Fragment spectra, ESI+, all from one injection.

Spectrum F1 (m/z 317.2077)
tall: 86.0975 [C5H12N+], 158.1179 [C8H16NO2+]
medium: 69.0726, 132.1018 [C6H14NO2+], 157.0770 [C10H9N2+], 186.1134 [C9H16NO3+], 225.0813, 242.1602, 299.1543
short: 70.0644, 84.0854, 91.0540, 102.0560, 130.0699, 152.9804, 174.0920, 200.1063, 271.1736
Interpretation: C15H29N2O5+; most likely C15H28N2O5 as [M+H]+. No structure assigned. Likely class: Carboxylic acids and derivatives. (p = 0.97). It comes off at 14.3 min.

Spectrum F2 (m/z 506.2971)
tall: 86.0985, 143.1187 [C7H15N2O+], 171.1110, 228.1339 [C10H18N3O3+], 313.2234 [C15H29N4O3+], 341.2158
medium: 120.0818 [C8H10N+], 166.0887, 200.1387 [C9H18N3O2+], 488.2336, 488.3006
short: 200.1468, 205.1012, 210.1227, 291.1160, 295.2090, 375.2025, 488.1541
Interpretation: C25H40N5O6+; most likely C25H39N5O6 as [M+H]+. No structure assigned. Likely class: Polypeptides. (p = 0.96). It comes off at 14.3 min.

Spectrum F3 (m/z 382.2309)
tall: 281.1809, 338.2059 [C15H29N3NaO4+], 382.2324 [precursor]
medium: 198.9769, 213.9951
short: 72.0820, 121.0637, 124.0752 [C7H10NO+], 138.0520, 144.0622, 147.0452 [C9H7O2+], 152.0656, 161.1314, 182.0283, 268.0643, 295.1804, 296.0782, 340.1016
Interpretation: C17H33N3NaO5+; most likely C17H33N3O5 as [M+Na]+. No structure assigned. Likely class: Polypeptides. This ion alone may not settle the call. (p = 0.92). It comes off at 14.4 min.

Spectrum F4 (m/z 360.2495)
tall: 160.1344 [C8H18NO2+], 173.1284 [C8H17N2O2+]
medium: 55.0573, 72.0833, 84.0418, 86.0966 [C5H12N+], 101.0711 [C4H9N2O+], 128.1072 [C7H14NO+], 129.1028 [C6H13N2O+], 170.0564 [C6H8N3O3+], 187.1456 [C9H19N2O2+], 201.1213, 242.0658, 259.1929 [C14H27O4+]
short: 74.0619, 289.1845, 319.1200, 342.2089
Interpretation: C17H34N3O5+; most likely C17H33N3O5 as [M+H]+. No structure assigned. Likely class: Polypeptides. (p = 0.96). It comes off at 14.4 min.

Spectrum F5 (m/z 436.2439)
tall: 178.0839, 277.1566 [C15H21N2O3+]
medium: 86.0986, 109.0667, 130.0654 [C9H8N+], 132.0812 [C9H10N+], 307.0569, 352.2305
short: 72.0807, 149.0231, 228.1160
Interpretation: Ion formula C22H34N3O6+; adduct and structure open. This ion alone may not settle the call. (p = 0.96). It comes off at 14.4 min.

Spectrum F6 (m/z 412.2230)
tall: 120.0795, 219.1485 [C13H19N2O+], 247.1446 [C14H19N2O2+]
medium: 72.0839, 166.0843, 265.1652, 412.2257 [precursor]
short: 55.0582, 77.0404, 91.0541, 93.0699 [C7H9+], 94.0637, 103.0543, 174.1320, 183.0856, 252.1190, 306.1068, 366.1083
Interpretation: C23H30N3O4+; most likely C23H29N3O4 as [M+H]+. No structure assigned. (p = 0.98). It comes off at 14.5 min.
Possible structures for C23H29N3O4 [M+H]+ (probability): 0.30 Val-Phe-Phe, CC(C)C(N)C(=O)NC(Cc1ccccc1)C(=O)NC(Cc1ccccc1)C(=O)O | 0.04 Phe-Val-Phe, CC(C)C(NC(=O)C(N)Cc1ccccc1)C(=O)NC(Cc1ccccc1)C(=O)O | 0.66 not listed

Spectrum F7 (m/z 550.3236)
tall: 86.0981, 181.0974 [C9H13N2O2+], 294.1796, 322.1725 [C11H24N5O6+], 407.2608, 435.2560 [C26H33N3O3+•]
medium: 70.0668, 116.0713 [C5H10NO2+], 199.1785, 209.0913, 227.1759 [C12H23N2O2+], 229.1546 [C11H21N2O3+]
short: 84.0480, 276.1721, 277.1579, 342.2303, 390.2319, 532.2920
Interpretation: C27H44N5O7+; most likely C27H43N5O7 as [M+H]+. No structure assigned. Likely class: Polypeptides. (p = 0.93). It comes off at 14.5 min.
Possible structures for C27H43N5O7 [M+H]+ (probability): 0.11 CCC(C)C(NC(=O)C1CCCN1C(=O)C1CCC(=O)N1)C(=O)NC(C(=O)N1CCCC1C(=O)O)C(C)CC (in silico) | 0.89 not listed

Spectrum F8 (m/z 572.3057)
tall: 572.3074 [precursor]
medium: 316.1622, 362.1685, 429.2437, 475.2517 [C22H36N4NaO6+]
short: 230.0914 [C10H13N3NaO2+], 231.0737, 248.0996, 249.0847, 251.1402, 343.1721, 344.1613, 361.1899, 364.2158 [C12H31N5NaO6+], 457.2395, 528.3204 [C26H43N5NaO5+], 544.3043, 570.4828
Interpretation: C27H43N5NaO7+; most likely C27H43N5O7 as [M+Na]+. No structure assigned. Likely class: Polypeptides. (p = 0.97). It comes off at 14.5 min.

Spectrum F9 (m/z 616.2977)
tall: 245.1128 [C10H17N2O5+]
medium: 70.0664 [C4H8N+], 120.0805 [C8H10N+], 392.1766 [C14H26N5O8+], 616.2886
short: 103.0551, 197.1318, 199.1040, 217.1295, 227.1028, 229.1467, 372.1971, 412.1417, 469.2322, 572.2246
Interpretation: C30H42N5O9+; most likely C30H41N5O9 as [M+H]+. No structure assigned. Likely class: Polypeptides. (p = 0.96). It comes off at 14.5 min.
Possible structures for C30H41N5O9 [M+H]+ (probability): 0.10 CCC(C)C(NC(=O)C1CCC(=O)N1)C(=O)NC(Cc1ccccc1)C(=O)N1CCCC1C(=O)NC(CCC(=O)O)C(=O)O (in silico) | 0.03 CC(C)CC(NC(=O)C1CCC(=O)N1)C(=O)NC(Cc1ccccc1)C(=O)N1CCCC1C(=O)NC(CCC(=O)O)C(=O)O (in silico) | 0.87 not listed

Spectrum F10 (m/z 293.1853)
tall: 120.0811 [C8H10N+], 278.1036
medium: 72.0831, 77.0405, 91.0551 [C7H7+], 93.0732, 103.0552 [C8H7+], 144.0810 [C10H10N+], 146.1186 [C7H16NO2+], 192.0934 [C15H12+•], 204.0816, 206.0843, 207.0930, 219.1510 [C13H19N2O+], 235.0766, 250.1085, 261.0955, 277.0944
Interpretation: C16H25N2O3+; most likely C16H24N2O3 as [M+H]+. No structure assigned. (p = 0.94). It comes off at 14.5 min.

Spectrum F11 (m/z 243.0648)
tall: 115.0542 [C9H7+], 141.0692 [C11H9+]
medium: 77.0393 [C6H5+], 128.0677, 139.0536 [C11H7+], 169.0638
short: 67.0561, 70.0744, 89.0360, 91.0525
Interpretation: Ion formula C14H11O4+; adduct and structure open. (p = 0.99). It comes off at 14.5 min.

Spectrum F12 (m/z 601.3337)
tall: 226.1190 [C10H16N3O3+], 339.2018, 601.3342 [precursor]
medium: 70.0676, 198.1278 [C14H16N+], 263.1403 [C14H19N2O3+], 322.1653, 376.2238 [C20H30N3O4+]
short: 115.0867 [C5H11N2O+], 197.1348, 198.1133 [C10H16NO3+], 211.1343, 214.1554, 242.1494, 311.2120 [C20H27N2O+], 321.2034, 583.2891, 584.3199
Interpretation: C30H45N6O7+; most likely C30H44N6O7 as [M+H]+. No structure assigned. Likely class: Polypeptides. (p = 0.96). It comes off at 14.6 min.

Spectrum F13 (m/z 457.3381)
tall: 86.0967 [C5H12N+], 185.1631, 199.1766, 213.0861 [C9H13N2O4+], 213.1592 [C11H21N2O2+], 227.1755 [C12H23N2O2+], 231.1675, 245.1862 [C12H25N2O3+], 326.2431 [C17H32N3O3+]
medium: 72.0833, 195.0760 [C9H11N2O3+], 281.2409, 307.1634, 327.1234, 337.2069, 375.1635, 379.2958 [C22H39N2O3+], 439.1352
Interpretation: C23H45N4O5+; most likely C23H44N4O5 as [M+H]+. No structure assigned. (p = 0.93). It comes off at 14.7 min.

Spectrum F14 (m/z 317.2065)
tall: 86.0975 [C5H12N+], 158.1170 [C8H16NO2+]
medium: 55.0213, 57.0719, 69.0723, 125.0960 [C8H13O+], 132.1005, 186.1044 [C13H14O+•]
short: 81.0350, 102.0622, 105.0674, 120.0779, 121.0692, 153.0959, 192.1242, 239.1141
Interpretation: C15H29N2O5+; most likely C15H28N2O5 as [M+H]+. No structure assigned. Likely class: Carboxylic acids and derivatives. (p = 0.96). It comes off at 14.7 min.

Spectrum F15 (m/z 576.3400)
tall: 263.1388 [C14H19N2O3+], 350.1695, 576.3380 [precursor]
medium: 70.0668, 86.0965 [C5H12N+], 157.0936, 166.0838, 199.1840, 207.0989 [C7H15N2O5+], 227.1738, 229.1575 [C14H19N3+•], 332.1642 [C19H24O5+•], 350.1855, 361.1753, 558.2056, 558.2505, 558.3156, 558.3525
Interpretation: C29H46N5O7+; most likely C29H45N5O7 as [M+H]+. No structure assigned. Likely class: Polypeptides. (p = 0.93). It comes off at 14.7 min.

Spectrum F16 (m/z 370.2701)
tall: 70.0667, 86.0970 [C5H12N+], 144.1021 [C7H14NO2+]
medium: 120.0837, 133.1028, 195.0689, 198.1410, 199.1804 [C11H23N2O+], 227.1727, 352.2503
short: 105.0680, 145.0905, 169.0880, 180.0657
Interpretation: C19H36N3O4+; most likely C19H35N3O4 as [M+H]+. No structure assigned. Likely class: Carboxylic acids and derivatives. (p = 0.94). It comes off at 14.8 min.
Possible structures for C19H35N3O4 [M+H]+ (probability): 0.10 CCOC(=O)C1CCCN1C(=O)C(NC(=O)C(N)C(C)CC)C(C)CC (in silico) | 0.90 not listed

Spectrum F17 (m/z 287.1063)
tall: 156.0116 [C6H6NO2S+], 241.1002 [C11H17N2O2S+]
medium: 56.9821, 83.9917 [C3H2NS+], 110.0054 [C5H4NS+], 111.9870, 138.0015 [C6H4NOS+], 174.0236 [C6H8NO3S+], 186.1345, 223.0905 [C11H15N2OS+], 269.0851
short: 67.0570, 86.0980, 91.0517, 98.9855, 111.1207, 155.0303, 185.0434
Interpretation: C12H19N2O4S+; most likely C12H18N2O4S as [M+H]+. No structure assigned. Likely class: Carboxylic acids and derivatives. (p = 0.95). It comes off at 14.8 min.

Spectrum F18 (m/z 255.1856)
tall: 255.1858 [precursor]
medium: 79.0555 [C6H7+], 105.0707 [C8H9+], 151.1225 [C9H15N2+], 163.1218
short: 51.0280, 70.0653, 77.0400, 103.0530, 109.0749, 110.0845, 123.0915 [C7H11N2+], 135.0911 [C8H11N2+], 136.1041, 148.0984, 149.1079 [C9H13N2+], 164.1304 [C10H16N2+•], 167.0586
Interpretation: Ion formula C17H23N2+; adduct and structure open. (p = 0.99). It comes off at 14.8 min.

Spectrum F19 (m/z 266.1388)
tall: 72.0820 [C4H10N+], 103.0552 [C8H7+], 220.1327 [C13H18NO2+]
medium: 55.0567, 77.0416, 79.0530, 91.0540 [C7H7+], 103.0489, 105.0710 [C8H9+], 121.0660 [C8H9O+], 156.0767
short: 57.0587, 67.0549, 78.0409, 92.0598, 95.0642, 118.0892, 238.1330
Interpretation: Ion formula C14H20NO4+; adduct and structure open. Likely class: Carboxylic acids and derivatives. (p = 1.00). It comes off at 14.8 min.

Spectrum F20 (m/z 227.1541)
tall: 144.0809 [C10H10N+], 154.0657 [C11H8N+], 155.0708, 183.0919 [C12H11N2+], 227.1539 [precursor]
medium: 115.0546 [C9H7+], 127.0546 [C10H7+], 128.0545, 129.0688, 143.0726 [C10H9N+•], 156.0777, 167.0735 [C12H9N+•], 168.0798, 169.0756 [C11H9N2+], 170.0850 [C11H10N2+•], 171.0924 [C11H11N2+], 184.1003 [C12H12N2+•], 185.1069 [C12H13N2+]
Interpretation: C15H19N2+; most likely C15H18N2 as [M+H]+. No structure assigned. (p = 0.90). It comes off at 14.9 min.
Possible structures for C15H18N2 [M+H]+ (probability): 0.12 1-(2-methylpropyl)-4,9-dihydro-3H-pyrido[3,4-b]indole, CC(C)CC1=NCCc2c1[nH]c1ccccc21 | 0.88 not listed

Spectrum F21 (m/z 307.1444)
tall: 230.0967 [C17H12N+], 244.1125 [C18H14N+]
medium: 130.0663 [C9H8N+], 166.0664 [C12H8N+], 167.0728, 202.0789, 217.0879 [C16H11N+•], 218.0975 [C16H12N+], 219.1035, 229.0936, 234.1303, 242.0961 [C18H12N+], 243.1047 [C18H13N+•], 272.1036, 290.1192 [C19H16NO2+]
short: 156.0787, 168.0818 [C12H10N+], 232.1184
Interpretation: C19H19N2O2+; most likely C19H18N2O2 as [M+H]+. No structure assigned. (p = 0.98). It comes off at 15.0 min.
Possible structures for C19H18N2O2 [M+H]+ (probability): 0.24 O=C(O)C1Cc2c([nH]c3ccccc23)C(Cc2ccccc2)N1 | 0.03 CC1(c2ccccc2)NC(C(=O)O)Cc2c1[nH]c1ccccc21 | 0.73 not listed

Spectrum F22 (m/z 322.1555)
tall: 193.0780 [C10H10FN2O+], 195.0898 [C10H13NO3+•], 322.1555 [precursor]
medium: 195.1032 [C11H15O3+], 235.1133 [C14H16FO2+], 236.1151 [C12H16N2O3+•]
short: 140.0510, 150.0570 [C5H9FNO3+], 167.0791, 188.0677, 206.0746, 220.0846 [C11H12N2O3+•], 230.0749, 234.1071 [C14H15FO2+•], 280.1463 [C14H19FN3O2+], 286.1435, 304.1895, 304.2246
Interpretation: Level 4: C16H20FN3O3 | [M+H]+. It comes off at 15.0 min.

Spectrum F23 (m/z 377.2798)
tall: 359.2679 [C22H35N2O2+], 377.2780 [precursor]
medium: 72.0804 [C4H10N+], 79.0562, 93.0701 [C7H9+], 131.0833, 147.0814 [C10H11O+], 151.0724, 155.0866 [C12H11+], 187.1102, 207.1213, 215.1045, 225.1623, 243.1713 [C12H23N2O3+], 271.1705, 342.2450 [C22H32NO2+], 360.2528 [C22H34NO3+], 360.2672
Interpretation: Ion formula C22H37N2O3+; adduct and structure open. (p = 0.96). It comes off at 15.0 min.

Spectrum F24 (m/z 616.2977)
tall: 241.1558 [C12H21N2O3+], 245.1122
medium: 70.0673, 120.0799, 144.1022 [C7H14NO2+], 235.1453 [C13H19N2O2+], 263.1348 [C9H19N4O5+], 264.1353 [C13H18N3O3+], 392.1864 [C24H26NO4+], 598.3014, 616.2964 [precursor]
short: 197.1278, 229.1555, 372.2047, 406.1671, 483.2740, 501.2617, 515.0748
Interpretation: C30H42N5O9+; most likely C30H41N5O9 as [M+H]+. No structure assigned. Likely class: Polypeptides. (p = 0.92). It comes off at 15.0 min.
Possible structures for C30H41N5O9 [M+H]+ (probability): 0.10 CCC(C)C(NC(=O)C1CCC(=O)N1)C(=O)NC(Cc1ccccc1)C(=O)N1CCCC1C(=O)NC(CCC(=O)O)C(=O)O (in silico) | 0.03 CC(C)CC(NC(=O)C1CCC(=O)N1)C(=O)NC(Cc1ccccc1)C(=O)N1CCCC1C(=O)NC(CCC(=O)O)C(=O)O (in silico) | 0.87 not listed

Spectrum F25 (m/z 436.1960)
tall: 219.1011 [C13H15O3+], 369.1368 [C21H21O6+], 401.1607 [C22H25O7+]
medium: 167.0699 [C9H11O3+], 170.0723 [C12H10O+•], 183.0654 [C9H11O4+], 187.0745, 191.0745, 203.0701 [C12H11O3+], 216.0819 [C16H10N+], 217.0810, 218.0967 [C16H12N+], 231.0994, 259.1225, 337.0916 [C16H17O8+], 341.1315, 418.2568, 436.1997 [precursor]
Interpretation: Ion formula C22H30NO8+; adduct and structure open. (p = 1.00). It comes off at 15.1 min.

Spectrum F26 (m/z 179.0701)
tall: 94.0418 [C6H6O+•], 137.0611 [C8H9O2+]
medium: 51.0285, 55.0240, 65.0421, 66.0465, 66.0501, 77.0398 [C6H5+], 79.0536 [C6H7+], 80.0648, 91.0564, 105.0710 [C8H9+], 107.0445, 122.0389, 136.0531 [C8H8O2+•], 146.0363, 164.0467 [C9H8O3+•], 179.0680
Interpretation: C10H11O3+; most likely C10H10O3 as [M+H]+. No structure assigned. (p = 0.97). It comes off at 15.1 min.

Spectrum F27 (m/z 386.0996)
tall: 155.0630, 183.0566, 211.0481 [C9H9NO5+•], 239.0429
medium: 128.0514, 156.0438 [C10H6NO+], 256.0735 [C11H15NO4P+], 257.0521, 340.0998, 368.0929 [C16H19NO7P+], 368.1890, 368.2052
short: 70.0679, 86.1020, 143.0824, 221.0986, 239.0693, 252.0988
Interpretation: Level 4: C16H20NO8P | [M+H]+. It comes off at 15.2 min.

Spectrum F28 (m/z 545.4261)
tall: 160.1329 [C8H18NO2+], 273.2178 [C14H29N2O3+]
medium: 86.0967 [C5H12N+], 199.1846
short: 227.1693, 227.1811, 255.1826, 256.1609, 273.3251, 320.2632, 487.2370, 517.2810
Interpretation: Ion formula C28H57N4O6+; adduct and structure open. Likely class: Carboxylic acids and derivatives. (p = 0.97). It comes off at 15.2 min.

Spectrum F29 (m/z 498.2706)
tall: 270.1234 [C15H16N3O2+], 383.2079 [C21H27N4O3+], 498.2688 [precursor]
medium: 116.0711 [C5H10NO2+], 130.0616 [C4H8N3O2+], 156.0801 [C11H10N+], 158.0956, 185.1057, 242.1219, 268.1021, 355.2039 [C21H27N2O3+], 367.1757 [C20H23N4O3+], 383.1783 [C25H23N2O2+], 462.1695, 480.2292
short: 141.0644, 168.0858, 226.0745
Interpretation: C26H36N5O5+; most likely C26H35N5O5 as [M+H]+. No structure assigned. Likely class: Polypeptides. (p = 0.94). It comes off at 15.2 min.

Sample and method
Source given for the study: vinegar
MS platform: Agilent 5977B,  TripleTOF5600
Material: commercial vinegar
Study: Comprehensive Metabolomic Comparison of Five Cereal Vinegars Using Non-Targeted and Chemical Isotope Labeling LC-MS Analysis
